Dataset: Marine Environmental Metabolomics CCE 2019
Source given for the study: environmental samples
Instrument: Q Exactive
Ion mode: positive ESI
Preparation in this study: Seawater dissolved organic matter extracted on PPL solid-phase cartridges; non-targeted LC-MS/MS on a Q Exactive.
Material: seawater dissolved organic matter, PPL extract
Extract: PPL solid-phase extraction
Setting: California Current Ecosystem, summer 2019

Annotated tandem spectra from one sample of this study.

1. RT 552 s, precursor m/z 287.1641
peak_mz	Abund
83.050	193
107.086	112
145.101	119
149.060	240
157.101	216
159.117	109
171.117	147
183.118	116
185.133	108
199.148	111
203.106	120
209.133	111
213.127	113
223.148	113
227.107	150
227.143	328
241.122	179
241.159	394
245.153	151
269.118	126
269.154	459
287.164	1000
The ion is C18H23O3+. Confidence 1.00.
Annotated peaks: 83.050: C5H7O+; 107.086: C8H11+ (loss of C10H12O3); 145.101: C11H13+ (loss of C7H10O3); 149.060: C9H9O2+ (loss of C9H14O); 157.101: C12H13+ (loss of C6H10O3); 159.117: C12H15+ (loss of C6H8O3); 171.117: C13H15+ (loss of C5H8O3); 183.118: C14H15+ (loss of C4H8O3); 185.133: C14H17+ (loss of C4H6O3); 209.133: C16H17+ (loss of C2H6O3); 213.127: C15H17O+ (loss of C3H6O2); 223.148: C17H19+ (loss of CH2O2 + H2O); 227.107: C15H15O2+ (loss of C3H8O); 227.143: C16H19O+ (loss of C2H4O2); 241.159: C17H21O+ (loss of CH2O2); 269.154: C18H21O2+ (loss of H2O); 287.164: precursor

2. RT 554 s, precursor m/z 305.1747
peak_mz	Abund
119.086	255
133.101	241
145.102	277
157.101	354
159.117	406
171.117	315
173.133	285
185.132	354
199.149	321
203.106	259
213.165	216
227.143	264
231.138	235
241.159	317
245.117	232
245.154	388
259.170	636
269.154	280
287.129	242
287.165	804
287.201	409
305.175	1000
The ion is C18H25O4+. Confidence 1.00.
Annotated peaks: 119.086: C9H11+ (loss of C9H14O4); 133.101: C10H13+ (loss of C8H12O4); 145.102: C11H13+ (loss of C7H12O4); 157.101: C12H13+ (loss of C6H12O4); 159.117: C12H15+ (loss of C6H10O4); 171.117: C13H15+ (loss of C5H10O4); 173.133: C13H17+ (loss of C5H8O4); 185.132: C14H17+ (loss of C4H8O4); 199.149: C15H19+ (loss of C3H6O4); 213.165: C16H21+ (loss of C2H4O4); 227.143: C16H19O+ (loss of C2H6O3); 231.138: C15H19O2+ (loss of C3H6O2); 241.159: C17H21O+ (loss of CH2O2 + H2O); 245.154: C16H21O2+ (loss of C2H4O2); 259.170: C17H23O2+ (loss of CH2O2); 269.154: C18H21O2+ (loss of 2 H2O); 287.165: C18H23O3+ (loss of H2O); 305.175: precursor

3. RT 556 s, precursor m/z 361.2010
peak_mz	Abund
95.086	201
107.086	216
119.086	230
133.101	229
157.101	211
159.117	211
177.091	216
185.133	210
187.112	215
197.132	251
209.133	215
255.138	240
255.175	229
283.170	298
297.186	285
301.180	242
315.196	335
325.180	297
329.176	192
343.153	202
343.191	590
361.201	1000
The ion is C21H29O5+. Confidence 1.00.
Annotated peaks: 95.086: C7H11+; 107.086: C8H11+; 119.086: C9H11+; 133.101: C10H13+; 157.101: C12H13+; 159.117: C12H15+; 177.091: C11H13O2+ (loss of C10H16O3); 185.133: C14H17+ (loss of C7H12O5); 187.112: C13H15O+ (loss of C8H14O4); 209.133: C16H17+ (loss of C5H12O5); 255.175: C18H23O+ (loss of C3H6O4); 283.170: C19H23O2+ (loss of C2H6O3); 297.186: C20H25O2+ (loss of CH2O2 + H2O); 301.180: C19H25O3+ (loss of C2H4O2); 315.196: C20H27O3+ (loss of CH2O2); 325.180: C21H25O3+ (loss of 2 H2O); 329.176: C20H25O4+ (loss of CH4O); 343.191: C21H27O4+ (loss of H2O); 361.201: precursor

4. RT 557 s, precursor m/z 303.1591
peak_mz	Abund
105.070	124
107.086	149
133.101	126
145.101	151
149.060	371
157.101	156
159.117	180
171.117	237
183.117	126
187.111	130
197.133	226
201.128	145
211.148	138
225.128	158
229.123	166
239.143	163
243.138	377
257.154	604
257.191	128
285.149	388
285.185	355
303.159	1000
The ion is C18H23O4+. Confidence 1.00.
Annotated peaks: 105.070: C8H9+ (loss of C10H14O4); 107.086: C8H11+ (loss of C10H12O4); 133.101: C10H13+ (loss of C8H10O4); 145.101: C11H13+ (loss of C7H10O4); 149.060: C9H9O2+ (loss of C9H14O2); 157.101: C12H13+ (loss of C6H10O4); 159.117: C12H15+ (loss of C6H8O4); 171.117: C13H15+ (loss of C5H8O4); 183.117: C14H15+ (loss of C4H8O4); 197.133: C15H17+ (loss of C3H6O4); 201.128: C14H17O+ (loss of C4H6O3); 211.148: C16H19+ (loss of C2H4O4); 225.128: C16H17O+ (loss of C2H6O3); 229.123: C15H17O2+ (loss of C3H6O2); 239.143: C17H19O+ (loss of CH2O2 + H2O); 243.138: C16H19O2+ (loss of C2H4O2); 257.154: C17H21O2+ (loss of CH2O2); 285.149: C18H21O3+ (loss of H2O); 303.159: precursor

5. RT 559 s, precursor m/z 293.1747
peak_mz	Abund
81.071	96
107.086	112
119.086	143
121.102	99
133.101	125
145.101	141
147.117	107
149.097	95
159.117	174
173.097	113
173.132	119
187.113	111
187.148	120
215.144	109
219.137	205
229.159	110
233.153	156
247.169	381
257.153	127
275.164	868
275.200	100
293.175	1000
The ion is C17H25O4+. Confidence 1.00.
Annotated peaks: 81.071: C6H9+; 107.086: C8H11+ (loss of C9H14O4); 119.086: C9H11+ (loss of C8H14O4); 121.102: C9H13+ (loss of C8H12O4); 133.101: C10H13+ (loss of C7H12O4); 145.101: C11H13+ (loss of C6H12O4); 147.117: C11H15+ (loss of C6H10O4); 149.097: C10H13O+ (loss of C7H12O3); 159.117: C12H15+ (loss of C5H10O4); 173.097: C12H13O+ (loss of C5H12O3); 173.132: C13H17+ (loss of C4H8O4); 187.113: C13H15O+ (loss of C4H10O3); 187.148: C14H19+ (loss of C3H6O4); 215.144: C15H19O+ (loss of C2H6O3); 229.159: C16H21O+ (loss of CH2O2 + H2O); 233.153: C15H21O2+ (loss of C2H4O2); 247.169: C16H23O2+ (loss of CH2O2); 275.164: C17H23O3+ (loss of H2O); 293.175: precursor

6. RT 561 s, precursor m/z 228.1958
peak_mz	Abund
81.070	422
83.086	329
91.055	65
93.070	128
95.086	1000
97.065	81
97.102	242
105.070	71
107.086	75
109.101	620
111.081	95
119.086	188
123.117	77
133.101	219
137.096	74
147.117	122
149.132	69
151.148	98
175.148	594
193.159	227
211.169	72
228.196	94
The ion is C13H26NO2+. Class: Fatty Acyls. Confidence 1.00.
Annotated peaks: 81.070: C6H9+ (loss of C7H17NO2); 83.086: C6H11+ (loss of C7H15NO2); 91.055: C7H7+ (loss of C6H19NO2); 93.070: C7H9+ (loss of C6H17NO2); 95.086: C7H11+ (loss of C6H15NO2); 97.065: C6H9O+ (loss of C7H17NO); 97.102: C7H13+ (loss of C6H13NO2); 105.070: C8H9+ (loss of C5H17NO2); 107.086: C8H11+ (loss of C5H15NO2); 109.101: C8H13+ (loss of C5H13NO2); 111.081: C7H11O+ (loss of C6H15NO); 119.086: C9H11+ (loss of C4H15NO2); 123.117: C9H15+ (loss of C4H11NO2); 133.101: C10H13+ (loss of C3H13NO2); 147.117: C11H15+ (loss of C2H11NO2); 149.132: C11H17+ (loss of C2H9NO2); 151.148: C11H19+ (loss of C2H7NO2); 175.148: C13H19+ (loss of 2 H2O + NH3); 193.159: C13H21O+ (loss of H2O + NH3); 211.169: C13H23O2+ (loss of NH3); 228.196: precursor

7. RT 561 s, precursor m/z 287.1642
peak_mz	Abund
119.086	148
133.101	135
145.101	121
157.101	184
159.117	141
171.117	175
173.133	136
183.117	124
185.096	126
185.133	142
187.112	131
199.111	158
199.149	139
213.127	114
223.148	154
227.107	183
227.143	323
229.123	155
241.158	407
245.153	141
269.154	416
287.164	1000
The ion is C18H23O3+. Confidence 1.00.
Annotated peaks: 119.086: C9H11+ (loss of C9H12O3); 133.101: C10H13+ (loss of C8H10O3); 145.101: C11H13+ (loss of C7H10O3); 157.101: C12H13+ (loss of C6H10O3); 159.117: C12H15+ (loss of C6H8O3); 171.117: C13H15+ (loss of C5H8O3); 173.133: C13H17+ (loss of C5H6O3); 183.117: C14H15+ (loss of C4H8O3); 185.096: C13H13O+ (loss of C5H10O2); 185.133: C14H17+ (loss of C4H6O3); 187.112: C13H15O+ (loss of C5H8O2); 199.149: C15H19+ (loss of C3H4O3); 213.127: C15H17O+ (loss of C3H6O2); 223.148: C17H19+ (loss of CH2O2 + H2O); 227.107: C15H15O2+ (loss of C3H8O); 227.143: C16H19O+ (loss of C2H4O2); 229.123: C15H17O2+ (loss of C3H6O); 269.154: C18H21O2+ (loss of H2O); 287.164: precursor

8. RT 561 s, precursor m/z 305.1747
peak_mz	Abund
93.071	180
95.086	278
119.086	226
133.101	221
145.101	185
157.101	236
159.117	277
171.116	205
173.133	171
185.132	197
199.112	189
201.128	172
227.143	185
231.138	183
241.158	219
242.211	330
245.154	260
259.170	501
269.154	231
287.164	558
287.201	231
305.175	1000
The ion is C18H25O4+. Confidence 0.99.
Annotated peaks: 93.071: C7H9+; 95.086: C7H11+; 119.086: C9H11+ (loss of C9H14O4); 133.101: C10H13+ (loss of C8H12O4); 145.101: C11H13+ (loss of C7H12O4); 157.101: C12H13+ (loss of C6H12O4); 159.117: C12H15+ (loss of C6H10O4); 171.116: C13H15+ (loss of C5H10O4); 173.133: C13H17+ (loss of C5H8O4); 185.132: C14H17+ (loss of C4H8O4); 199.112: C14H15O+ (loss of C4H10O3); 201.128: C14H17O+ (loss of C4H8O3); 227.143: C16H19O+ (loss of C2H6O3); 231.138: C15H19O2+ (loss of C3H6O2); 245.154: C16H21O2+ (loss of C2H4O2); 259.170: C17H23O2+ (loss of CH2O2); 269.154: C18H21O2+ (loss of 2 H2O); 287.164: C18H23O3+ (loss of H2O); 305.175: precursor

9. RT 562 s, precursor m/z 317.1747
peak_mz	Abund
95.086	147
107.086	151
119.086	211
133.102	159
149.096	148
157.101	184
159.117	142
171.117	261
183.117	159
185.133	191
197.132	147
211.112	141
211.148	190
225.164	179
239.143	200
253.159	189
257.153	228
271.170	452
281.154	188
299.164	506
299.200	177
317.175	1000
Ion C19H25O4+, likely [M+H]+ of C19H24O4; structure open. Confidence 0.74.
Annotated peaks: 95.086: C7H11+; 107.086: C8H11+; 119.086: C9H11+ (loss of C10H14O4); 133.102: C10H13+ (loss of C9H12O4); 149.096: C10H13O+ (loss of C9H12O3); 157.101: C12H13+ (loss of C7H12O4); 159.117: C12H15+ (loss of C7H10O4); 171.117: C13H15+ (loss of C6H10O4); 183.117: C14H15+ (loss of C5H10O4); 185.133: C14H17+ (loss of C5H8O4); 211.112: C15H15O+ (loss of C4H10O3); 225.164: C17H21+ (loss of C2H4O4); 239.143: C17H19O+ (loss of C2H6O3); 253.159: C18H21O+ (loss of CH2O2 + H2O); 271.170: C18H23O2+ (loss of CH2O2); 281.154: C19H21O2+ (loss of 2 H2O); 299.164: C19H23O3+ (loss of H2O); 317.175: precursor

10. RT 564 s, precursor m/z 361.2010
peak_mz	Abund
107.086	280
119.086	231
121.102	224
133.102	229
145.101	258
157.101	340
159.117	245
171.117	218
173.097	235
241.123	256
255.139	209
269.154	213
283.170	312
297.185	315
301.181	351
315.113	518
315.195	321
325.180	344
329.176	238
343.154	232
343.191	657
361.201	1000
The ion is C21H29O5+. Confidence 0.99.
Annotated peaks: 107.086: C8H11+; 119.086: C9H11+; 121.102: C9H13+; 133.102: C10H13+; 145.101: C11H13+; 157.101: C12H13+; 159.117: C12H15+; 171.117: C13H15+ (loss of C8H14O5); 173.097: C12H13O+ (loss of C9H16O4); 241.123: C16H17O2+ (loss of C5H12O3); 255.139: C17H19O2+ (loss of C4H10O3); 269.154: C18H21O2+ (loss of C3H8O3); 283.170: C19H23O2+ (loss of C2H6O3); 297.185: C20H25O2+ (loss of CH2O2 + H2O); 301.181: C19H25O3+ (loss of C2H4O2); 325.180: C21H25O3+ (loss of 2 H2O); 329.176: C20H25O4+ (loss of CH4O); 343.191: C21H27O4+ (loss of H2O); 361.201: precursor

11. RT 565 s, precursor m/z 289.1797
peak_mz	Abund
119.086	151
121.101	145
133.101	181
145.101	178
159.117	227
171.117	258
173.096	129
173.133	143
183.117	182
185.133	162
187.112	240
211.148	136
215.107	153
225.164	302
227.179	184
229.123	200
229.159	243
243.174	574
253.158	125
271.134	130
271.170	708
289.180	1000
The ion is C18H25O3+. Confidence 1.00.
Annotated peaks: 119.086: C9H11+ (loss of C9H14O3); 121.101: C9H13+ (loss of C9H12O3); 133.101: C10H13+ (loss of C8H12O3); 145.101: C11H13+ (loss of C7H12O3); 159.117: C12H15+ (loss of C6H10O3); 171.117: C13H15+ (loss of C5H10O3); 173.096: C12H13O+ (loss of C6H12O2); 173.133: C13H17+ (loss of C5H8O3); 183.117: C14H15+ (loss of C4H10O3); 185.133: C14H17+ (loss of C4H8O3); 187.112: C13H15O+ (loss of C5H10O2); 211.148: C16H19+ (loss of C2H6O3); 215.107: C14H15O2+ (loss of C4H10O); 225.164: C17H21+ (loss of CH2O2 + H2O); 229.123: C15H17O2+ (loss of C3H8O); 229.159: C16H21O+ (loss of C2H4O2); 243.174: C17H23O+ (loss of CH2O2); 271.170: C18H23O2+ (loss of H2O); 289.180: precursor

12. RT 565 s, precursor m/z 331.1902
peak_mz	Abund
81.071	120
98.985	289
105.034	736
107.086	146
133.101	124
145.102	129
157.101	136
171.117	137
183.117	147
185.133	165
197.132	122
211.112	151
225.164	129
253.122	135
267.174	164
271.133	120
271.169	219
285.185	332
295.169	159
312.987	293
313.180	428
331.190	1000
The ion is C20H27O4+. Confidence 1.00.
Annotated peaks: 81.071: C6H9+; 105.034: C7H5O+; 107.086: C8H11+; 133.101: C10H13+ (loss of C10H14O4); 145.102: C11H13+ (loss of C9H14O4); 157.101: C12H13+ (loss of C8H14O4); 171.117: C13H15+ (loss of C7H12O4); 183.117: C14H15+ (loss of C6H12O4); 185.133: C14H17+ (loss of C6H10O4); 211.112: C15H15O+ (loss of C5H12O3); 225.164: C17H21+ (loss of C3H6O4); 253.122: C17H17O2+ (loss of C3H10O2); 267.174: C19H23O+ (loss of CH2O2 + H2O); 285.185: C19H25O2+ (loss of CH2O2); 295.169: C20H23O2+ (loss of 2 H2O); 313.180: C20H25O3+ (loss of H2O); 331.190: precursor

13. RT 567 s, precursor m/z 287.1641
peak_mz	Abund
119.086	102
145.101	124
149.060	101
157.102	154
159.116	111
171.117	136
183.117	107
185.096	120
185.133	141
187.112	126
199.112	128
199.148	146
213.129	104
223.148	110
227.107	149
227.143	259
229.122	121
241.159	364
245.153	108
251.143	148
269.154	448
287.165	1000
The ion is C18H23O3+. Confidence 1.00.
Annotated peaks: 119.086: C9H11+ (loss of C9H12O3); 145.101: C11H13+ (loss of C7H10O3); 149.060: C9H9O2+ (loss of C9H14O); 157.102: C12H13+ (loss of C6H10O3); 159.116: C12H15+ (loss of C6H8O3); 171.117: C13H15+ (loss of C5H8O3); 183.117: C14H15+ (loss of C4H8O3); 185.096: C13H13O+ (loss of C5H10O2); 185.133: C14H17+ (loss of C4H6O3); 187.112: C13H15O+ (loss of C5H8O2); 199.112: C14H15O+ (loss of C4H8O2); 213.129: C15H17O+ (loss of C3H6O2); 227.107: C15H15O2+ (loss of C3H8O); 227.143: C16H19O+ (loss of C2H4O2); 229.122: C15H17O2+ (loss of C3H6O); 241.159: C17H21O+ (loss of CH2O2); 251.143: C18H19O+ (loss of 2 H2O); 269.154: C18H21O2+ (loss of H2O); 287.165: precursor

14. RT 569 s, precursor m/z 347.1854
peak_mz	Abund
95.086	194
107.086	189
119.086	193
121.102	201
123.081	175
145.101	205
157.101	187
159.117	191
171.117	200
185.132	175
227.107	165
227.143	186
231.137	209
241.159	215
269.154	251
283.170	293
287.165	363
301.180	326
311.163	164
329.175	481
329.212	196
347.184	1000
The ion is C20H27O5+. Confidence 0.99.
Annotated peaks: 95.086: C7H11+; 107.086: C8H11+; 119.086: C9H11+; 121.102: C9H13+; 123.081: C8H11O+; 145.101: C11H13+; 157.101: C12H13+ (loss of C8H14O5); 159.117: C12H15+ (loss of C8H12O5); 171.117: C13H15+ (loss of C7H12O5); 185.132: C14H17+ (loss of C6H10O5); 227.107: C15H15O2+ (loss of C5H12O3); 227.143: C16H19O+ (loss of C4H8O4); 241.159: C17H21O+ (loss of C3H6O4); 269.154: C18H21O2+ (loss of C2H6O3); 283.170: C19H23O2+ (loss of CH2O2 + H2O); 287.165: C18H23O3+ (loss of C2H4O2); 301.180: C19H25O3+ (loss of CH2O2); 329.175: C20H25O4+ (loss of H2O); 347.184: precursor

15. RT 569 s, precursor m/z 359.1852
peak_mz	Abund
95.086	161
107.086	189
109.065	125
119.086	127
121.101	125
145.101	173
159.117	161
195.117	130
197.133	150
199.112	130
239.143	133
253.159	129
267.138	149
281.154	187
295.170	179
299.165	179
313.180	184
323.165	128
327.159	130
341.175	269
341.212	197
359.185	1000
The ion is C21H27O5+. Confidence 1.00.
Annotated peaks: 95.086: C7H11+; 107.086: C8H11+; 109.065: C7H9O+; 119.086: C9H11+; 121.101: C9H13+; 145.101: C11H13+; 159.117: C12H15+; 195.117: C15H15+ (loss of C6H12O5); 197.133: C15H17+ (loss of C6H10O5); 199.112: C14H15O+ (loss of C7H12O4); 239.143: C17H19O+ (loss of C4H8O4); 253.159: C18H21O+ (loss of C3H6O4); 267.138: C18H19O2+ (loss of C3H8O3); 281.154: C19H21O2+ (loss of C2H6O3); 295.170: C20H23O2+ (loss of CH2O2 + H2O); 299.165: C19H23O3+ (loss of C2H4O2); 323.165: C21H23O3+ (loss of 2 H2O); 341.175: C21H25O4+ (loss of H2O); 359.185: precursor

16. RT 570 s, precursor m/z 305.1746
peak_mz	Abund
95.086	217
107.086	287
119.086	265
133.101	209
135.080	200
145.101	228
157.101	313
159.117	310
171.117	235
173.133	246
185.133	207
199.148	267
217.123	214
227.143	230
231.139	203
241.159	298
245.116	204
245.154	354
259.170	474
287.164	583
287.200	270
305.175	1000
The ion is C18H25O4+. Confidence 1.00.
Annotated peaks: 95.086: C7H11+; 107.086: C8H11+ (loss of C10H14O4); 119.086: C9H11+ (loss of C9H14O4); 133.101: C10H13+ (loss of C8H12O4); 135.080: C9H11O+ (loss of C9H14O3); 145.101: C11H13+ (loss of C7H12O4); 157.101: C12H13+ (loss of C6H12O4); 159.117: C12H15+ (loss of C6H10O4); 171.117: C13H15+ (loss of C5H10O4); 173.133: C13H17+ (loss of C5H8O4); 185.133: C14H17+ (loss of C4H8O4); 199.148: C15H19+ (loss of C3H6O4); 217.123: C14H17O2+ (loss of C4H8O2); 227.143: C16H19O+ (loss of C2H6O3); 231.139: C15H19O2+ (loss of C3H6O2); 241.159: C17H21O+ (loss of CH2O2 + H2O); 245.154: C16H21O2+ (loss of C2H4O2); 259.170: C17H23O2+ (loss of CH2O2); 287.164: C18H23O3+ (loss of H2O); 305.175: precursor

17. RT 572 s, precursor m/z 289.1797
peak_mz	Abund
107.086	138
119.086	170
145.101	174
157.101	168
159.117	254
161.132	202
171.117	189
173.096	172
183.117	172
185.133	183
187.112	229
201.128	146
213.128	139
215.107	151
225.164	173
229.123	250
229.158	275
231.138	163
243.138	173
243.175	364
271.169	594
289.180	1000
The ion is C18H25O3+. Confidence 0.96.
Annotated peaks: 107.086: C8H11+ (loss of C10H14O3); 119.086: C9H11+ (loss of C9H14O3); 145.101: C11H13+ (loss of C7H12O3); 157.101: C12H13+ (loss of C6H12O3); 159.117: C12H15+ (loss of C6H10O3); 161.132: C12H17+ (loss of C6H8O3); 171.117: C13H15+ (loss of C5H10O3); 173.096: C12H13O+ (loss of C6H12O2); 183.117: C14H15+ (loss of C4H10O3); 185.133: C14H17+ (loss of C4H8O3); 187.112: C13H15O+ (loss of C5H10O2); 201.128: C14H17O+ (loss of C4H8O2); 213.128: C15H17O+ (loss of C3H8O2); 215.107: C14H15O2+ (loss of C4H10O); 225.164: C17H21+ (loss of CH2O2 + H2O); 229.123: C15H17O2+ (loss of C3H8O); 231.138: C15H19O2+ (loss of C3H6O); 243.138: C16H19O2+ (loss of C2H6O); 243.175: C17H23O+ (loss of CH2O2); 271.169: C18H23O2+ (loss of H2O); 289.180: precursor

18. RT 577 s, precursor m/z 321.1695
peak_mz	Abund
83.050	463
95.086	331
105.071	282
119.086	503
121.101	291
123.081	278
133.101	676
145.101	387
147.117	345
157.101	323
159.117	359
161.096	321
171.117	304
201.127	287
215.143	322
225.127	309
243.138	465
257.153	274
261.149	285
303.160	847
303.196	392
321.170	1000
Ion C18H25O5+, likely [M+H]+ of C18H24O5; structure open. Confidence 0.85.
Annotated peaks: 83.050: C5H7O+; 95.086: C7H11+; 105.071: C8H9+; 119.086: C9H11+; 121.101: C9H13+; 123.081: C8H11O+ (loss of C10H14O4); 133.101: C10H13+ (loss of C8H12O5); 145.101: C11H13+ (loss of C7H12O5); 147.117: C11H15+ (loss of C7H10O5); 157.101: C12H13+ (loss of C6H12O5); 159.117: C12H15+ (loss of C6H10O5); 161.096: C11H13O+ (loss of C7H12O4); 171.117: C13H15+ (loss of C5H10O5); 215.143: C15H19O+ (loss of C3H6O4); 225.127: C16H17O+ (loss of C2H8O4); 243.138: C16H19O2+ (loss of C2H6O3); 261.149: C16H21O3+ (loss of C2H4O2); 303.160: C18H23O4+ (loss of H2O); 321.170: precursor

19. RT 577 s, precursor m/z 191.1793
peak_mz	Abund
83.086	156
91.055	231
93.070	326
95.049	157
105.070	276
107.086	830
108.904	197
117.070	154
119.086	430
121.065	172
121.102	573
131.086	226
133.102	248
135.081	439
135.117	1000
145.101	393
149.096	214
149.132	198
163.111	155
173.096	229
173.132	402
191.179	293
The ion is C14H23+. Confidence 1.00.
Annotated peaks: 83.086: C6H11+ (loss of C8H12); 91.055: C7H7+ (loss of C7H16); 93.070: C7H9+ (loss of C7H14); 105.070: C8H9+ (loss of C6H14); 107.086: C8H11+ (loss of C6H12); 119.086: C9H11+ (loss of C5H12); 121.102: C9H13+ (loss of C5H10); 133.102: C10H13+ (loss of C4H10); 135.117: C10H15+ (loss of C4H8); 149.132: C11H17+ (loss of C3H6); 191.179: precursor

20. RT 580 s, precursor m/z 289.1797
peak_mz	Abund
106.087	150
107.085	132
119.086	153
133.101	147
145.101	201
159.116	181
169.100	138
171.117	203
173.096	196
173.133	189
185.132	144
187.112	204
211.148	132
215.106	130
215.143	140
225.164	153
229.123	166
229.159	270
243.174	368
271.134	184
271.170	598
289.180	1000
The ion is C18H25O3+. Confidence 1.00.
Annotated peaks: 107.085: C8H11+ (loss of C10H14O3); 119.086: C9H11+ (loss of C9H14O3); 133.101: C10H13+ (loss of C8H12O3); 145.101: C11H13+ (loss of C7H12O3); 159.116: C12H15+ (loss of C6H10O3); 171.117: C13H15+ (loss of C5H10O3); 173.096: C12H13O+ (loss of C6H12O2); 173.133: C13H17+ (loss of C5H8O3); 187.112: C13H15O+ (loss of C5H10O2); 211.148: C16H19+ (loss of C2H6O3); 215.143: C15H19O+ (loss of C3H6O2); 225.164: C17H21+ (loss of CH2O2 + H2O); 229.123: C15H17O2+ (loss of C3H8O); 229.159: C16H21O+ (loss of C2H4O2); 243.174: C17H23O+ (loss of CH2O2); 271.170: C18H23O2+ (loss of H2O); 289.180: precursor

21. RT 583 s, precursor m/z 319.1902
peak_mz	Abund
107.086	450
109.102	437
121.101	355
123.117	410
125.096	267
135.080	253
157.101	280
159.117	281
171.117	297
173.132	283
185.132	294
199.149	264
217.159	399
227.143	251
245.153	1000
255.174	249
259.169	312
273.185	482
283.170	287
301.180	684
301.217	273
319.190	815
The ion is C19H27O4+. Confidence 1.00.
Annotated peaks: 107.086: C8H11+; 109.102: C8H13+; 121.101: C9H13+ (loss of C10H14O4); 123.117: C9H15+ (loss of C10H12O4); 125.096: C8H13O+ (loss of C11H14O3); 135.080: C9H11O+ (loss of C10H16O3); 157.101: C12H13+ (loss of C7H14O4); 159.117: C12H15+ (loss of C7H12O4); 171.117: C13H15+ (loss of C6H12O4); 173.132: C13H17+ (loss of C6H10O4); 185.132: C14H17+ (loss of C5H10O4); 199.149: C15H19+ (loss of C4H8O4); 217.159: C15H21O+ (loss of C4H6O3); 227.143: C16H19O+ (loss of C3H8O3); 245.153: C16H21O2+ (loss of C3H6O2); 255.174: C18H23O+ (loss of CH2O2 + H2O); 273.185: C18H25O2+ (loss of CH2O2); 283.170: C19H23O2+ (loss of 2 H2O); 301.180: C19H25O3+ (loss of H2O); 319.190: precursor

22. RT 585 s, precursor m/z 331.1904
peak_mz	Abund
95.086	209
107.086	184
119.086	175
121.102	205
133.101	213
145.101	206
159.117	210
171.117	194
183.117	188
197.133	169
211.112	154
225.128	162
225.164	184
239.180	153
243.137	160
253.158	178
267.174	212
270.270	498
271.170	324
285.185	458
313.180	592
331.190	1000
The ion is C20H27O4+. Confidence 1.00.
Annotated peaks: 95.086: C7H11+; 107.086: C8H11+; 119.086: C9H11+; 121.102: C9H13+; 133.101: C10H13+ (loss of C10H14O4); 145.101: C11H13+ (loss of C9H14O4); 159.117: C12H15+ (loss of C8H12O4); 171.117: C13H15+ (loss of C7H12O4); 183.117: C14H15+ (loss of C6H12O4); 197.133: C15H17+ (loss of C5H10O4); 211.112: C15H15O+ (loss of C5H12O3); 225.128: C16H17O+ (loss of C4H10O3); 225.164: C17H21+ (loss of C3H6O4); 239.180: C18H23+ (loss of C2H4O4); 271.170: C18H23O2+ (loss of C2H4O2); 285.185: C19H25O2+ (loss of CH2O2); 313.180: C20H25O3+ (loss of H2O); 331.190: precursor

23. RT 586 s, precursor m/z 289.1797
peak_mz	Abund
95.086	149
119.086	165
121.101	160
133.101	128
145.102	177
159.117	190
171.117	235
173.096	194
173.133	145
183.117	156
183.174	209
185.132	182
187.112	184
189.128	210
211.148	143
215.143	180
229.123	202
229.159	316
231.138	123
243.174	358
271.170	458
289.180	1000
The ion is C18H25O3+. Confidence 1.00.
Annotated peaks: 95.086: C7H11+ (loss of C11H14O3); 119.086: C9H11+ (loss of C9H14O3); 121.101: C9H13+ (loss of C9H12O3); 133.101: C10H13+ (loss of C8H12O3); 145.102: C11H13+ (loss of C7H12O3); 159.117: C12H15+ (loss of C6H10O3); 171.117: C13H15+ (loss of C5H10O3); 173.096: C12H13O+ (loss of C6H12O2); 173.133: C13H17+ (loss of C5H8O3); 183.117: C14H15+ (loss of C4H10O3); 185.132: C14H17+ (loss of C4H8O3); 187.112: C13H15O+ (loss of C5H10O2); 189.128: C13H17O+ (loss of C5H8O2); 211.148: C16H19+ (loss of C2H6O3); 215.143: C15H19O+ (loss of C3H6O2); 229.123: C15H17O2+ (loss of C3H8O); 229.159: C16H21O+ (loss of C2H4O2); 243.174: C17H23O+ (loss of CH2O2); 271.170: C18H23O2+ (loss of H2O); 289.180: precursor

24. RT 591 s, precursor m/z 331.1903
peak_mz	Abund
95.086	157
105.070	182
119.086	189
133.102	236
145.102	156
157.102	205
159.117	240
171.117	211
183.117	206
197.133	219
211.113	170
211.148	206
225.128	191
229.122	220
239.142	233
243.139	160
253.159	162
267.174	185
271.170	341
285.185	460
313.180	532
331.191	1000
The ion is C20H27O4+. Confidence 1.00.
Annotated peaks: 95.086: C7H11+; 105.070: C8H9+; 119.086: C9H11+; 133.102: C10H13+ (loss of C10H14O4); 145.102: C11H13+ (loss of C9H14O4); 157.102: C12H13+ (loss of C8H14O4); 159.117: C12H15+ (loss of C8H12O4); 171.117: C13H15+ (loss of C7H12O4); 183.117: C14H15+ (loss of C6H12O4); 197.133: C15H17+ (loss of C5H10O4); 211.113: C15H15O+ (loss of C5H12O3); 225.128: C16H17O+ (loss of C4H10O3); 229.122: C15H17O2+ (loss of C5H10O2); 243.139: C16H19O2+ (loss of C4H8O2); 253.159: C18H21O+ (loss of C2H6O3); 267.174: C19H23O+ (loss of CH2O2 + H2O); 271.170: C18H23O2+ (loss of C2H4O2); 285.185: C19H25O2+ (loss of CH2O2); 313.180: C20H25O3+ (loss of H2O); 331.191: precursor

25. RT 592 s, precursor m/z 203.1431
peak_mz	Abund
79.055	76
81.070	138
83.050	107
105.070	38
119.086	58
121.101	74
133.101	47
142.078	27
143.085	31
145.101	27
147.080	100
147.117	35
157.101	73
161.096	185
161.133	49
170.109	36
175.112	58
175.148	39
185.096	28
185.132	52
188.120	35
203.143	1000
The ion is C14H19O+. Confidence 1.00.
Annotated peaks: 79.055: C6H7+ (loss of C8H12O); 81.070: C6H9+ (loss of C8H10O); 83.050: C5H7O+ (loss of C9H12); 105.070: C8H9+ (loss of C6H10O); 119.086: C9H11+ (loss of C5H8O); 121.101: C9H13+ (loss of C5H6O); 133.101: C10H13+ (loss of C4H6O); 142.078: C11H10+•; 143.085: C11H11+ (loss of C3H8O); 145.101: C11H13+ (loss of C3H6O); 147.080: C10H11O+ (loss of C4H8); 147.117: C11H15+ (loss of C3H4O); 157.101: C12H13+ (loss of C2H6O); 161.096: C11H13O+ (loss of C3H6); 161.133: C12H17+ (loss of C2H2O); 170.109: C13H14+•; 175.112: C12H15O+ (loss of C2H4); 175.148: C13H19+ (loss of CO); 188.120: C13H16O+•; 203.143: precursor
